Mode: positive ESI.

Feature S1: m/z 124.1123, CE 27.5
67.055	80	C5H7+ loss of C3H7N
79.055	248	C6H7+ loss of C2H7N
81.015	57
81.071	68	C6H9+ loss of C2H5N
82.066	73	C5H8N+ loss of C3H6
83.086	41	C6H11+ loss of C2H3N
90.020	76
96.045	60
107.086	177	C8H11+ loss of NH3
124.112	999	precursor
ID: Ion formula C8H14N+; adduct and structure open. Confidence 0.95.

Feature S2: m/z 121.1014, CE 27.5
79.055	106	C6H7+ loss of C3H6
91.055	70	C7H7+ loss of C2H6
93.070	182	C7H9+ loss of C2H4
95.050	45
103.055	50
105.070	583	C8H9+ loss of CH4
106.078	31
119.086	89
121.101	999	precursor
ID: Ion formula C9H13+; adduct and structure open. Class: Benzene and substituted derivatives. Confidence 1.00.

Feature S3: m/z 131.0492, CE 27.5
103.055	999	C8H7+ loss of CO
131.049	45	precursor
ID: Ion formula C9H7O+; adduct and structure open. Confidence 0.99.
Structure candidates for C9H8O2 [M+H-H2O]+, most likely first: Cinnamic acid, O=C(O)C=Cc1ccccc1: 0.24 | something else: 0.76

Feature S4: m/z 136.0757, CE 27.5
58.030	56	C2H4NO+ loss of C6H6
91.055	152	C7H7+ loss of CH3NO
93.070	91	C7H9+ loss of HNCO
95.050	58	C6H7O+ loss of C2H3N
108.081	52	C7H10N+ loss of CO
108.089	23
118.066	36	C8H8N+ loss of H2O
119.073	97	C8H9N+•
126.055	47
136.076	999	precursor
ID: Ion formula C8H10NO+; adduct and structure open. Confidence 1.00.

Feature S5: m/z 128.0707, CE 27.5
68.050	359	C4H6N+ loss of C2H4O2
82.066	82	C5H8N+ loss of CH2O2
86.061	49	C4H8NO+ loss of C2H2O
100.076	43	C5H10NO+ loss of CO
114.055	939	C5H8NO2+ loss of CH2
128.071	999	precursor
ID: Ion formula C6H10NO2+; adduct and structure open. Confidence 0.99.

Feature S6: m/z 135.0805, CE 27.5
55.019	133	C3H3O+ loss of C6H8
67.055	49	C5H7+ loss of C4H4O
79.055	999	C6H7+ loss of C3H4O
91.055	140	C7H7+ loss of C2H4O
93.071	154	C7H9+ loss of C2H2O
107.050	137	C7H7O+ loss of C2H4
107.086	478	C8H11+ loss of CO
117.070	137	C9H9+ loss of H2O
119.086	54
135.081	870	precursor
ID: Ion formula C9H11O+; adduct and structure open. Confidence 1.00.
Structure candidates for C9H12O2 [M+H-H2O]+, most likely first: 3a-hydroxy-5,6,7,7a-tetrahydro-4H-inden-1-one, O=C1C=CC2(O)CCCCC12: 0.05 | 7-hydroxy-3a,4,5,6,7,7a-hexahydroinden-1-one, O=C1C=CC2CCCC(O)C12: 0.03 | 3-(cyclohexen-1-yl)prop-2-enoic acid, O=C(O)C=CC1=CCCCC1: 0.03 | something else: 0.89

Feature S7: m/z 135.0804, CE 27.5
91.055	116	C7H7+ loss of C2H4O
105.070	90	C8H9+ loss of CH2O
107.086	999	C8H11+ loss of CO
109.065	68	C7H9O+ loss of C2H2
135.080	114	precursor
ID: Ion formula C9H11O+; adduct and structure open. Class: Benzene and substituted derivatives. Confidence 1.00.

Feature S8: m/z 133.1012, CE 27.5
79.055	9	C6H7+ loss of C4H6
91.055	39	C7H7+ loss of C3H6
93.070	16	C7H9+ loss of C3H4
105.070	144	C8H9+ loss of C2H4
115.055	10
117.070	11	C9H9+ loss of CH4
118.078	18	C9H10+•
131.086	25
133.101	999	precursor
ID: Ion formula C10H13+; adduct and structure open. Confidence 1.00.

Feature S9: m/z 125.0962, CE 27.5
55.055	151	C4H7+ loss of C4H6O
69.034	129	C4H5O+ loss of C4H8
79.055	123	C6H7+ loss of C2H6O
81.071	184	C6H9+ loss of C2H4O
83.050	431	C5H7O+ loss of C3H6
91.055	47	C7H7+ loss of CH6O
105.070	56
107.086	618	C8H11+ loss of H2O
109.065	45	C7H9O+ loss of CH4
125.096	999	precursor
ID: Ion formula C8H13O+; adduct and structure open. Confidence 0.99.

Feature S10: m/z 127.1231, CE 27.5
58.066	96	C3H8N+ loss of C4H7N
84.081	999	C5H10N+ loss of C2H5N
127.123	63	precursor
ID: Ion formula C7H15N2+; adduct and structure open. Confidence 1.00.

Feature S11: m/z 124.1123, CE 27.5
58.066	42	C3H8N+ loss of C5H6
67.055	63	C5H7+ loss of C3H7N
79.055	234	C6H7+ loss of C2H7N
81.015	49
81.071	78	C6H9+ loss of C2H5N
82.066	82	C5H8N+ loss of C3H6
90.020	53
96.081	35	C6H10N+ loss of C2H4
107.086	149	C8H11+ loss of NH3
124.112	999	precursor
ID: Ion formula C8H14N+; adduct and structure open. Confidence 0.95.

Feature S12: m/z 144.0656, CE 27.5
84.045	999	C4H6NO+ loss of C2H4O2
84.081	95
116.071	46	C5H10NO2+ loss of CO
121.008	48
139.018	68
144.066	226	precursor
ID: Ion formula C6H10NO3+; adduct and structure open. Class: Carboxylic acids and derivatives. Confidence 1.00.
Structure candidates, most likely first: Methyl L-pyroglutamate, COC(=O)C1CCC(O)=N1 as [M+H]+: 0.36 | Glutamic acid gamma methyl ester, COC(=O)CCC(N)C(=O)O as [M+H-H2O]+: 0.05 | methyl glutamate, COC(=O)C(N)CCC(=O)O as [M+H-H2O]+: 0.04 | something else: 0.55

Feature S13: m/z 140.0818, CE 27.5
94.041	302	C4H4N3+ loss of C2H6O
98.976	174
112.051	73	C4H6N3O+ loss of C2H4
112.087	85	C5H10N3+ loss of CO
116.973	47
116.986	113
122.071	128	C6H8N3+ loss of H2O
123.055	45	C6H7N2O+ loss of NH3
134.996	50
140.082	999	precursor
ID: Likely formula C6H9N3O ([M+H]+, ion C6H10N3O+). Confidence 0.94.
Structure candidates for C6H9N3O [M+H]+, most likely first: 4-Amino-5-hydroxymethyl-2-methylpyrimidine, Cc1ncc(CO)c(=N)[nH]1: 0.10 | something else: 0.90

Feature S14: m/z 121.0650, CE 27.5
53.040	27	C4H5+ loss of C4H4O
91.055	218	C7H7+ loss of CH2O
93.070	366	C7H9+ loss of CO
95.050	117	C6H7O+ loss of C2H2
103.055	321	C8H7+ loss of H2O
105.045	44
121.065	999	precursor
ID: Ion formula C8H9O+; adduct and structure open. Confidence 1.00.

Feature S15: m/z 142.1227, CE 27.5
55.055	482	C4H7+ loss of C4H9NO
57.071	162	C4H9+ loss of C4H7NO
83.086	869	C6H11+ loss of C2H5NO
86.061	188	C4H8NO+ loss of C4H8
97.102	999	C7H13+ loss of CH3NO
100.076	102	C5H10NO+ loss of C3H6
100.113	169	C6H14N+ loss of C2H2O
107.086	115	C8H11+ loss of H2O + NH3
125.096	605	C8H13O+ loss of NH3
142.123	821	precursor
ID: Ion formula C8H16NO+; adduct and structure open. Confidence 1.00.

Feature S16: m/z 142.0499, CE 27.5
54.035	119	C3H4N+ loss of C3H4O3
82.029	999	C4H4NO+ loss of C2H4O2
86.061	106	C4H8NO+ loss of C2O2
100.040	93	C4H6NO2+ loss of C2H2O
101.025	43
114.055	498	C5H8NO2+ loss of CO
119.019	141
128.034	42	C5H6NO3+ loss of CH2
137.030	43
142.050	203	precursor
ID: Ion formula C6H8NO3+; adduct and structure open. Confidence 0.99.

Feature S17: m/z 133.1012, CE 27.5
55.055	28	C4H7+ loss of C6H6
74.024	38
87.056	19
91.055	56	C7H7+ loss of C3H6
93.071	20	C7H9+ loss of C3H4
105.070	231	C8H9+ loss of C2H4
115.054	15
118.078	18
131.086	54
133.101	999	precursor
ID: Ion formula C10H13+; adduct and structure open. Confidence 1.00.

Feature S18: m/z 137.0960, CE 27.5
67.055	64	C5H7+ loss of C4H6O
81.071	47	C6H9+ loss of C3H4O
91.055	29	C7H7+ loss of C2H6O
95.086	44	C7H11+ loss of C2H2O
107.050	26	C7H7O+ loss of C2H6
109.102	161	C8H13+ loss of CO
119.086	76	C9H11+ loss of H2O
122.036	55
122.073	262	C8H10O+•
137.096	999	precursor
ID: Ion formula C9H13O+; adduct and structure open. Confidence 1.00.

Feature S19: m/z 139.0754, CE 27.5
55.055	464	C4H7+ loss of C4H4O2
56.966	604
67.055	140	C5H7+ loss of C3H4O2
83.086	719	C6H11+ loss of C2O2
91.055	122	C7H7+ loss of CH4O2
93.070	440	C7H9+ loss of CH2O2
97.065	134	C6H9O+ loss of C2H2O
111.081	990	C7H11O+ loss of CO
121.065	228	C8H9O+ loss of H2O
139.075	999	precursor
ID: Ion formula C8H11O2+; adduct and structure open. Confidence 1.00.

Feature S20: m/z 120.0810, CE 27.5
91.055	20	C7H7+ loss of CH3N
93.070	81	C7H9+ loss of HCN
103.055	283	C8H7+ loss of NH3
120.081	999	precursor
ID: Ion formula C8H10N+; adduct and structure open. Confidence 1.00.

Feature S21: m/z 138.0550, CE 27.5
92.050	11	C6H6N+ loss of CH2O2
94.066	41	C6H8N+ loss of CO2
110.060	29	C6H8NO+ loss of CO
138.055	999	precursor
ID: Ion formula C7H8NO2+; adduct and structure open. Class: Pyridines and derivatives. Confidence 1.00.

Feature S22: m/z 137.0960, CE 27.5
67.055	69	C5H7+ loss of C4H6O
81.071	53	C6H9+ loss of C3H4O
91.055	29	C7H7+ loss of C2H6O
95.086	59	C7H11+ loss of C2H2O
107.050	25	C7H7O+ loss of C2H6
109.102	191	C8H13+ loss of CO
119.086	67	C9H11+ loss of H2O
122.036	73
122.073	271	C8H10O+•
137.096	999	precursor
ID: Ion formula C9H13O+; adduct and structure open. Confidence 1.00.

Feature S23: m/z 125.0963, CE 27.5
55.055	158	C4H7+ loss of C4H6O
69.034	134	C4H5O+ loss of C4H8
79.055	126	C6H7+ loss of C2H6O
81.071	194	C6H9+ loss of C2H4O
83.050	458	C5H7O+ loss of C3H6
83.086	51	C6H11+ loss of C2H2O
91.055	82	C7H7+ loss of CH6O
105.070	55
107.086	665	C8H11+ loss of H2O
125.096	999	precursor
ID: Ion formula C8H13O+; adduct and structure open. Confidence 0.99.

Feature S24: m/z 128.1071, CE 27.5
55.019	65	C3H3O+ loss of C4H11N
55.055	190	C4H7+ loss of C3H7NO
69.071	346	C5H9+ loss of C2H5NO
83.086	632	C6H11+ loss of CH3NO
85.102	70	C6H13+ loss of HNCO
86.061	56	C4H8NO+ loss of C3H6
86.097	177	C5H12N+ loss of C2H2O
110.097	41	C7H12N+ loss of H2O
111.081	219	C7H11O+ loss of NH3
128.107	999	precursor
ID: Ion formula C7H14NO+; adduct and structure open. Confidence 1.00.

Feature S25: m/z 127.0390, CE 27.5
53.040	223	C4H5+ loss of C2H2O3
69.034	44	C4H5O+ loss of C2H2O2
71.050	209	C4H7O+ loss of C2O2
81.034	539	C5H5O+ loss of CH2O2
97.029	70	C5H5O2+ loss of CH2O
99.045	999	C5H7O2+ loss of CO
109.029	183	C6H5O2+ loss of H2O
127.039	208	precursor
ID: Ion formula C6H7O3+; adduct and structure open. Confidence 1.00.

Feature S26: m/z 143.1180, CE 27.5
86.097	999	C5H12N+ loss of C2H3NO
102.022	54
125.023	42
ID: Ion formula C7H15N2O+; adduct and structure open. Confidence 1.00.

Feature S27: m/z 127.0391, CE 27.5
53.040	36	C4H5+ loss of C2H2O3
69.034	33	C4H5O+ loss of C2H2O2
71.014	23	C3H3O2+ loss of C3H4O
71.050	20	C4H7O+ loss of C2O2
81.034	180	C5H5O+ loss of CH2O2
81.071	28
85.065	45
99.044	28	C5H7O2+ loss of CO
109.029	62	C6H5O2+ loss of H2O
127.039	999	precursor
ID: Ion formula C6H7O3+; adduct and structure open. Confidence 1.00.

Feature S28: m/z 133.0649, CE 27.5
74.024	32
79.055	27	C6H7+ loss of C3H2O
87.056	18
103.055	23	C8H7+ loss of CH2O
105.070	416	C8H9+ loss of CO
133.065	999	precursor
ID: Ion formula C9H9O+; adduct and structure open. Confidence 1.00.

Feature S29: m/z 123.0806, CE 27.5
55.055	115	C4H7+ loss of C4H4O
67.055	556	C5H7+ loss of C3H4O
81.071	114	C6H9+ loss of C2H2O
93.070	123	C7H9+ loss of CH2O
95.086	999	C7H11+ loss of CO
123.081	327	precursor
ID: Ion formula C8H11O+; adduct and structure open. Confidence 1.00.

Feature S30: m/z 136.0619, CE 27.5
91.055	6
119.036	20	C5H3N4+ loss of NH3
136.062	999	precursor
ID: Ion formula C5H6N5+; adduct and structure open. Confidence 1.00.

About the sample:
Source given for the study: Astragalus membranaceus
Acquired on: Q Exactive
Study: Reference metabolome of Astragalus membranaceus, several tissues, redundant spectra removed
